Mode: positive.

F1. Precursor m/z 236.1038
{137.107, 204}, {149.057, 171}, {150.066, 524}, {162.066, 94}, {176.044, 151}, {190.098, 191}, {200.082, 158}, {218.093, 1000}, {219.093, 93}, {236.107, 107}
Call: C11H14N3O3+; most likely C11H13N3O3 as [M+H]+. No structure assigned. Likely class: Carboxylic acids and derivatives. RT 1.3 min.
Candidates for C11H13N3O3 [M+H]+, with the chance of each: O=C(O)CCCNc1nc2ccc(O)cc2[nH]1 (in silico): 18%; something else: 82%
Fragment ions: 137.107 = C8H13N2+; 150.066 = C7H8N3O+; 162.066 = C8H8N3O+; 190.098 = C10H12N3O+; 200.082 = C11H10N3O+; 218.093 = C11H12N3O2+

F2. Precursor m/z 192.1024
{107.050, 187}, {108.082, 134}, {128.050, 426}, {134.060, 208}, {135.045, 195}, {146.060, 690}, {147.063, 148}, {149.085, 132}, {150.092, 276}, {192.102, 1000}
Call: The ion is C11H14NO2+. RT 3.1 min.
Fragment ions: 107.050 = C7H7O+; 128.050 = C9H6N+; 134.060 = C8H8NO+; 135.045 = C8H7O2+; 146.060 = C9H8NO+; 150.092 = C9H12NO+; 192.102 = C11H14NO2+ (precursor)

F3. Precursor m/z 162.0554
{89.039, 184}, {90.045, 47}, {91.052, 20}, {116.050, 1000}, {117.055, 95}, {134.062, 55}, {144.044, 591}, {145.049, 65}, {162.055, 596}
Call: C9H8NO2+; most likely C9H7NO2 as [M+H]+. No structure assigned. Likely class: Quinolines and derivatives. RT 3.2 min.
Fragment ions: 89.039 = C7H5+; 116.050 = C8H6N+; 144.044 = C9H6NO+; 162.055 = C9H8NO2+ (precursor)

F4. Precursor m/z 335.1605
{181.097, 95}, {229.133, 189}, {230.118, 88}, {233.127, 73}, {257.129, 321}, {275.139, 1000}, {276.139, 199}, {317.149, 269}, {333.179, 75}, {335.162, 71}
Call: The ion is C17H23N2O5+. RT 3.4 min.
Fragment ions: 229.133 = C14H17N2O+; 230.118 = C14H16NO2+; 257.129 = C15H17N2O2+; 275.139 = C15H19N2O3+; 317.149 = C17H21N2O4+; 335.162 = C17H23N2O5+ (precursor)

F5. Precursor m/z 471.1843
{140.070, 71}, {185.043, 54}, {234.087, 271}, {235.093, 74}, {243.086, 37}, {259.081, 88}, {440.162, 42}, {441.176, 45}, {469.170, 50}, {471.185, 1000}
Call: C20H32NaO11+; most likely C20H32O11 as [M+Na]+. No structure assigned. RT 3.4 min.
Candidates for C20H32O11 [M+Na]+, with the chance of each: COc1cc(CCCO)cc(OC)c1OC(CO)COC1OC(CO)C(O)C(O)C1O (in silico): 19%; COc1cc(OC(CO)COC2OC(CO)C(O)C(O)C2O)c(OC)cc1CCCO: 13%; something else: 68%
Fragment ions: 185.043 = C6H10NaO5+; 234.087 = C11H15NaO4+•; 259.081 = C11H15O7+; 471.185 = C20H32NaO11+ (precursor)

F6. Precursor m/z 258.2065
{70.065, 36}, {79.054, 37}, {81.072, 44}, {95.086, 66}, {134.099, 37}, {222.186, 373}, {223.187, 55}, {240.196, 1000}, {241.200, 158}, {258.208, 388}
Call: C14H28NO3+; most likely C14H27NO3 as [M+H]+. No structure assigned. RT 3.6 min.
Candidates for C14H27NO3 [M+H]+, with the chance of each: CC1NC(CCCCCCCC(=O)O)CCC1O: 21%; something else: 79%
Fragment ions: 95.086 = C7H11+; 222.186 = C14H24NO+; 240.196 = C14H26NO2+; 258.208 = C14H28NO3+ (precursor)

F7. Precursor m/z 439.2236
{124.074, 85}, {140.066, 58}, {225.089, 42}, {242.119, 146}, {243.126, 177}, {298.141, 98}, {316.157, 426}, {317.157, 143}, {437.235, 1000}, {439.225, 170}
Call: Unassigned. RT 3.6 min.

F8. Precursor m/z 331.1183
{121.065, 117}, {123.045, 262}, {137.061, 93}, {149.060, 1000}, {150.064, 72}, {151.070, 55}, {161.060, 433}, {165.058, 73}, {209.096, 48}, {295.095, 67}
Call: C18H19O6+; most likely C18H18O6 as [M+H]+. No structure assigned. Likely class: Furanoid lignans. RT 3.9 min.
Candidates for C18H18O6 [M+H]+, with the chance of each: 3,4-bis[(3,4-dihydroxyphenyl)methyl]oxolan-2-one, O=C1OCC(Cc2ccc(O)c(O)c2)C1Cc1ccc(O)c(O)c1: 13%; O=C1OCC(Cc2cc(O)cc(O)c2)C1Cc1cc(O)cc(O)c1 (in silico): 6%; something else: 81%
Fragment ions: 121.065 = C8H9O+; 123.045 = C7H7O2+; 149.060 = C9H9O2+; 161.060 = C10H9O2+; 209.096 = C15H13O+

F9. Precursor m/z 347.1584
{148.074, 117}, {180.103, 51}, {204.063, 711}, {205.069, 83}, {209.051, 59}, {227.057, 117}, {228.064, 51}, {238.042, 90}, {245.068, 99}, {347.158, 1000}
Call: Unassigned. RT 4.0 min.

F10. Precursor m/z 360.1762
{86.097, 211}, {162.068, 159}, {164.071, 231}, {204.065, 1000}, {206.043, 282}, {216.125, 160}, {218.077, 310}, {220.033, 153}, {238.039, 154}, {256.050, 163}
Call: No annotation. RT 4.0 min.

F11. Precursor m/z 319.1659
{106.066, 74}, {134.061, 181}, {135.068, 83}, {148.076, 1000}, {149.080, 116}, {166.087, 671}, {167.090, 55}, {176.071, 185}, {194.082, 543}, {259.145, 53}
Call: C17H23N2O4+; most likely C17H22N2O4 as [M+H]+. No structure assigned. RT 4.4 min.
Fragment ions: 106.066 = C7H8N+; 134.061 = C8H8NO+; 148.076 = C9H10NO+; 166.087 = C9H12NO2+; 176.071 = C10H10NO2+; 194.082 = C10H12NO3+; 259.145 = C15H19N2O2+

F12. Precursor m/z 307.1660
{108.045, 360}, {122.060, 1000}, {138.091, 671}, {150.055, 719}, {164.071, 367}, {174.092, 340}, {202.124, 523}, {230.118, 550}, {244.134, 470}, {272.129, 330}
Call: C16H23N2O4+; most likely C16H22N2O4 as [M+H]+. No structure assigned. RT 4.4 min.
Fragment ions: 108.045 = C6H6NO+; 122.060 = C7H8NO+; 138.091 = C8H12NO+; 150.055 = C8H8NO2+; 164.071 = C9H10NO2+; 174.092 = C11H12NO+; 202.124 = C13H16NO+; 230.118 = C14H16NO2+; 244.134 = C15H18NO2+; 272.129 = C16H18NO3+

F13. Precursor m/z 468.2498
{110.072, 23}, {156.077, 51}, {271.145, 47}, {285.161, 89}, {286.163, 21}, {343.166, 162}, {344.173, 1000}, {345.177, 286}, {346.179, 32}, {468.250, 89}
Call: The ion is C26H34N3O5+. Possibly formed in the source. RT 4.4 min.
Fragment ions: 156.077 = C6H10N3O2+; 271.145 = C16H19N2O2+; 285.161 = C17H21N2O2+; 343.166 = C19H23N2O4+; 344.173 = C19H24N2O4+•; 468.250 = C26H34N3O5+ (precursor)

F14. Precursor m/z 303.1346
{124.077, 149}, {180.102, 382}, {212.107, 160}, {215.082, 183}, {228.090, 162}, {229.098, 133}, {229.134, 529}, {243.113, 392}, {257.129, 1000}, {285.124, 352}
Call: C16H19N2O4+; most likely C16H18N2O4 as [M+H]+. No structure assigned. RT 4.5 min.
Fragment ions: 124.077 = C7H10NO+; 180.102 = C10H14NO2+; 212.107 = C14H14NO+; 215.082 = C12H11N2O2+; 228.090 = C13H12N2O2+•; 229.098 = C13H13N2O2+; 229.134 = C14H17N2O+; 243.113 = C14H15N2O2+; 257.129 = C15H17N2O2+; 285.124 = C16H17N2O3+

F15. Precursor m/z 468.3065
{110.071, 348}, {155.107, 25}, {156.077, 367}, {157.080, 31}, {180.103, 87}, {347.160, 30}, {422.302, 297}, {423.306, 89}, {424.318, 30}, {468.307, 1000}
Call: C24H42N3O6+; most likely C24H41N3O6 as [M+H]+. No structure assigned. RT 4.6 min.
Fragment ions: 110.071 = C5H8N3+; 155.107 = C9H15O2+; 156.077 = C6H10N3O2+; 180.103 = C10H14NO2+; 422.302 = C23H40N3O4+; 424.318 = C23H42N3O4+; 468.307 = C24H42N3O6+ (precursor)

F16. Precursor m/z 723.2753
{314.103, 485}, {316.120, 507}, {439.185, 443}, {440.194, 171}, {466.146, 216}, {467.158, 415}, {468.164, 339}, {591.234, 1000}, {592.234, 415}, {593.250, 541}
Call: No confident match or formula. RT 4.7 min.

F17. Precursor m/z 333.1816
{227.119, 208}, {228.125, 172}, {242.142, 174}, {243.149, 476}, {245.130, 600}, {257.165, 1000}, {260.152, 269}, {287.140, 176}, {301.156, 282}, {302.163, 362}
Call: C18H25N2O4+; most likely C18H24N2O4 as [M+H]+. No structure assigned. RT 4.8 min.
Fragment ions: 227.119 = C14H15N2O+; 242.142 = C15H18N2O+•; 243.149 = C15H19N2O+; 245.130 = C14H17N2O2+; 257.165 = C16H21N2O+; 260.152 = C15H20N2O2+•; 287.140 = C16H19N2O3+; 301.156 = C17H21N2O3+; 302.163 = C17H22N2O3+•

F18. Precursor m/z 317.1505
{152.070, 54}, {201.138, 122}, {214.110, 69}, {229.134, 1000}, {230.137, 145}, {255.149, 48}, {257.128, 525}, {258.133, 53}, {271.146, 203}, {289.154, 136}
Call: C17H21N2O4+; most likely C17H20N2O4 as [M+H]+. No structure assigned. RT 5.1 min.
Fragment ions: 152.070 = C8H10NO2+; 229.134 = C14H17N2O+; 255.149 = C16H19N2O+; 271.146 = C16H19N2O2+

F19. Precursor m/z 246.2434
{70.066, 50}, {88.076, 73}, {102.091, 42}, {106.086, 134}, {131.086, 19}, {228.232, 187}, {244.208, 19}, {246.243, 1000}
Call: The ion is C14H32NO2+. RT 5.1 min.
Fragment ions: 228.232 = C14H30NO+; 246.243 = C14H32NO2+ (precursor)

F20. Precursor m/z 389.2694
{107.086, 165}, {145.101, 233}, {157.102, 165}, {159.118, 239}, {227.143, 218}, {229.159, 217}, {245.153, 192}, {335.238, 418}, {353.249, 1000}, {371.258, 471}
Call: The ion is C24H37O4+. Likely class: Steroids and steroid derivatives. RT 5.2 min.
Fragment ions: 107.086 = C8H11+; 145.101 = C11H13+; 157.102 = C12H13+; 159.118 = C12H15+; 227.143 = C16H19O+; 229.159 = C16H21O+; 335.238 = C24H31O+; 353.249 = C24H33O2+; 371.258 = C24H35O3+

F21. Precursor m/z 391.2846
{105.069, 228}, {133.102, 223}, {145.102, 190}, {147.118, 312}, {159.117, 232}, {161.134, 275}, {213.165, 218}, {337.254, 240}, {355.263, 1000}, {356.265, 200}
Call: The ion is C24H39O4+. Likely class: Steroids and steroid derivatives. RT 5.2 min.
Fragment ions: 105.069 = C8H9+; 133.102 = C10H13+; 145.102 = C11H13+; 147.118 = C11H15+; 159.117 = C12H15+; 161.134 = C12H17+; 213.165 = C16H21+; 337.254 = C24H33O+; 355.263 = C24H35O2+

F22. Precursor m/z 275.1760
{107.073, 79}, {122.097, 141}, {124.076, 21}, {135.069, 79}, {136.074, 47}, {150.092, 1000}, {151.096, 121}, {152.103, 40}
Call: Ion C16H23N2O2+; neutral C16H22N2O2, RDBE 7; structure open. RT 5.2 min.
Fragment ions: 122.097 = C8H12N+; 150.092 = C9H12NO+

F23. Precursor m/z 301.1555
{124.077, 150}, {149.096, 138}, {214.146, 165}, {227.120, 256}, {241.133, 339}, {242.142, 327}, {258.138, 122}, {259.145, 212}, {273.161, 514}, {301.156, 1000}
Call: The ion is C17H21N2O3+. RT 5.3 min.
Fragment ions: 149.096 = C10H13O+; 242.142 = C15H18N2O+•; 258.138 = C15H18N2O2+•; 259.145 = C15H19N2O2+; 273.161 = C16H21N2O2+; 301.156 = C17H21N2O3+ (precursor)

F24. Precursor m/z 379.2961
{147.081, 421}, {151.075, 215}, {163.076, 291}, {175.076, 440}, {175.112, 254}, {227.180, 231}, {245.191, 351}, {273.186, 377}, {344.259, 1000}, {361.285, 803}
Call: Best ion formula, uncertain: C22H39N2O3+. RT 5.4 min.
Fragment ions: 147.081 = C10H11O+; 151.075 = C9H11O2+; 163.076 = C10H11O2+; 175.076 = C11H11O2+; 175.112 = C12H15O+; 245.191 = C17H25O+; 344.259 = C22H34NO2+; 361.285 = C22H37N2O2+

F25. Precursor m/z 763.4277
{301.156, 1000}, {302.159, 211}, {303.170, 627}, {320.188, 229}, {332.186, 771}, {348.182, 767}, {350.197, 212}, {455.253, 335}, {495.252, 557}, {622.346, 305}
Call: Not annotated. RT 5.8 min.

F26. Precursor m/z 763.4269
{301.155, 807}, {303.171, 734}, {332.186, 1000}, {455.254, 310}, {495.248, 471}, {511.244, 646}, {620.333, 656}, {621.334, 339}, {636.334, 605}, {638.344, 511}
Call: Not annotated. RT 5.8 min.

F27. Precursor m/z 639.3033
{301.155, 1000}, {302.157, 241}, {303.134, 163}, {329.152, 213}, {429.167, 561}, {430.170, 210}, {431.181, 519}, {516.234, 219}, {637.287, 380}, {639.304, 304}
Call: No confident match or formula. RT 5.8 min.

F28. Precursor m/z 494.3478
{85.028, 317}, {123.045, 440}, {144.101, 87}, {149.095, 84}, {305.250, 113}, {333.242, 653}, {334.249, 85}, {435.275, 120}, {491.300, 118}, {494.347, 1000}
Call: acylcarnitine; CAR 21:4;O2; C28H47NO6; [M+H]+. RT 6.1 min.
Fragment ions: 85.028 = C4H5O2+; 123.045 = C7H7O2+; 305.250 = C20H33O2+; 333.242 = C21H33O3+; 435.275 = C25H39O6+; 494.347 = C28H48NO6+ (precursor)

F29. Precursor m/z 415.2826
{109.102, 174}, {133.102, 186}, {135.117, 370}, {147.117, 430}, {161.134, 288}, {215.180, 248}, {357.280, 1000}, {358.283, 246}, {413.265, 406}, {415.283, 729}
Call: Deoxycholic acid, CC(CCC(=O)O)C1CCC2C3CCC4CC(O)CCC4(C)C3CC(O)C12C or a close isomer (C24H40O4, [M+Na]+). Likely class: Steroids and steroid derivatives. RT 6.2 min.
Candidates for C24H40O4 [M+Na]+, with the chance of each: Deoxycholic acid, CC(CCC(=O)O)C1CCC2C3CCC4CC(O)CCC4(C)C3CC(O)C12C: 45%; CC(CCC(=O)O)C1CCC2C3CCC4CC(O)CCC4(C)C3C(O)CC12C: 6%; ChenoDeoxyCholic acid, CC(CCC(=O)O)C1CCC2C3C(O)CC4CC(O)CCC4(C)C3CCC12C: 5%; CC(CCC(=O)O)C1CC(O)C2C3CCC4CC(O)CCC4(C)C3CCC12C: 3%; Avideoxycholic acid, CC(CCC(=O)O)C1C(O)CC2C3CCC4CC(O)CCC4(C)C3CCC21C: 3%; something else: 38%
Fragment ions: 109.102 = C8H13+; 133.102 = C10H13+; 135.117 = C10H15+; 147.117 = C11H15+; 161.134 = C12H17+; 215.180 = C16H23+; 357.280 = C24H37O2+; 415.283 = C24H40NaO4+ (precursor)

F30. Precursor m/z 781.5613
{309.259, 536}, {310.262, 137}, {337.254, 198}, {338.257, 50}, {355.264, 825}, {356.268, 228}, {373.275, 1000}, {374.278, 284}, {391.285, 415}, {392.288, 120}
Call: The ion is C48H77O8+. Likely class: Steroids and steroid derivatives. RT 6.2 min.
Fragment ions: 309.259 = C23H33+; 337.254 = C24H33O+; 355.264 = C24H35O2+; 373.275 = C24H37O3+; 391.285 = C24H39O4+

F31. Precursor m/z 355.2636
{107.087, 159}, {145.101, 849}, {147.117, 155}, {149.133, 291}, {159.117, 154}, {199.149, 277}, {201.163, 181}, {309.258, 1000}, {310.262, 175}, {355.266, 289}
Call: The ion is C24H35O2+. Likely class: Steroids and steroid derivatives. Possibly formed in the source. May be an in-source fragment of F30. RT 6.3 min.
Fragment ions: 145.101 = C11H13+; 147.117 = C11H15+; 149.133 = C11H17+; 159.117 = C12H15+; 199.149 = C15H19+; 309.258 = C23H33+; 355.266 = C24H35O2+ (precursor)

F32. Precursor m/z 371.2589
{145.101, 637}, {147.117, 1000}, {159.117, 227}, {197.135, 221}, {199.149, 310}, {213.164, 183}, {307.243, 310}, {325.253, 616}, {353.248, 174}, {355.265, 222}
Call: The ion is C24H35O3+. Likely class: Steroids and steroid derivatives. RT 6.3 min.
Fragment ions: 145.101 = C11H13+; 147.117 = C11H15+; 159.117 = C12H15+; 199.149 = C15H19+; 213.164 = C16H21+; 307.243 = C23H31+; 325.253 = C23H33O+; 353.248 = C24H33O2+

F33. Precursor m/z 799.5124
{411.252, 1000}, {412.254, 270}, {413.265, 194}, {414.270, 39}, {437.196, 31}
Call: The ion is C48H72NaO8+. Likely class: Steroids and steroid derivatives. RT 6.3 min.
Fragment ions: 411.252 = C24H36NaO4+

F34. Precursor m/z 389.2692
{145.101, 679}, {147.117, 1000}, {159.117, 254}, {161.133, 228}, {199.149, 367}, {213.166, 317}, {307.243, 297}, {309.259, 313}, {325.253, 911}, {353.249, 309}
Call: The ion is C24H37O4+. Likely class: Steroids and steroid derivatives. RT 6.3 min.
Fragment ions: 145.101 = C11H13+; 147.117 = C11H15+; 159.117 = C12H15+; 161.133 = C12H17+; 199.149 = C15H19+; 307.243 = C23H31+; 309.259 = C23H33+; 325.253 = C23H33O+; 353.249 = C24H33O2+

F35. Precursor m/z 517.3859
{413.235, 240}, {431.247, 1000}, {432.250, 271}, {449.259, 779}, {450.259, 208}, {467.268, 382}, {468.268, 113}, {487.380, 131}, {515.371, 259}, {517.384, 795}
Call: Unassigned. RT 6.5 min.

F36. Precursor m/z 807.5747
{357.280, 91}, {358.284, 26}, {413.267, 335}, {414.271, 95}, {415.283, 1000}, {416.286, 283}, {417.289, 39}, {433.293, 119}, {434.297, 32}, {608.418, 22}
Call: The ion is C48H80NaO8+. Likely class: Steroids and steroid derivatives. RT 6.6 min.
Fragment ions: 357.280 = C24H37O2+; 413.267 = C24H38NaO4+; 415.283 = C24H40NaO4+; 433.293 = C24H42NaO5+

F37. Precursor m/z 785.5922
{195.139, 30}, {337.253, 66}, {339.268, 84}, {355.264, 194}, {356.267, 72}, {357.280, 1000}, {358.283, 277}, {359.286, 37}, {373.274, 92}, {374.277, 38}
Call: The ion is C48H81O8+. Likely class: Steroids and steroid derivatives. RT 6.6 min.
Fragment ions: 337.253 = C24H33O+; 355.264 = C24H35O2+; 357.280 = C24H37O2+; 373.274 = C24H37O3+

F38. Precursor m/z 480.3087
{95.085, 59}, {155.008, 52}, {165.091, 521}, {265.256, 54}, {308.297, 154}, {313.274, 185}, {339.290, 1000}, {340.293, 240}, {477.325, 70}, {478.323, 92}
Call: Level 3: LPE 18:1 | C23H46NO7P | [M+H]+. Double-bond position and branching are not determined. RT 7.2 min.
Fragment ions: 95.085 = C7H11+; 165.091 = C10H13O2+; 308.297 = C20H38NO+; 313.274 = C19H37O3+; 339.290 = C21H39O3+

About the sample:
Sample origin: Homo sapiens
Mass spectrometer: maXis
Preparation in this study: C18 reversed-phase UPLC coupled to Bruker Daltonics maXis Impact QTOF mass spectrometer.
Study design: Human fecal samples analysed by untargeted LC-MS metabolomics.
Material: feces
Method: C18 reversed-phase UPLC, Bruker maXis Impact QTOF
Title: ONR - Human- QTOF
Keywords: human, fecal
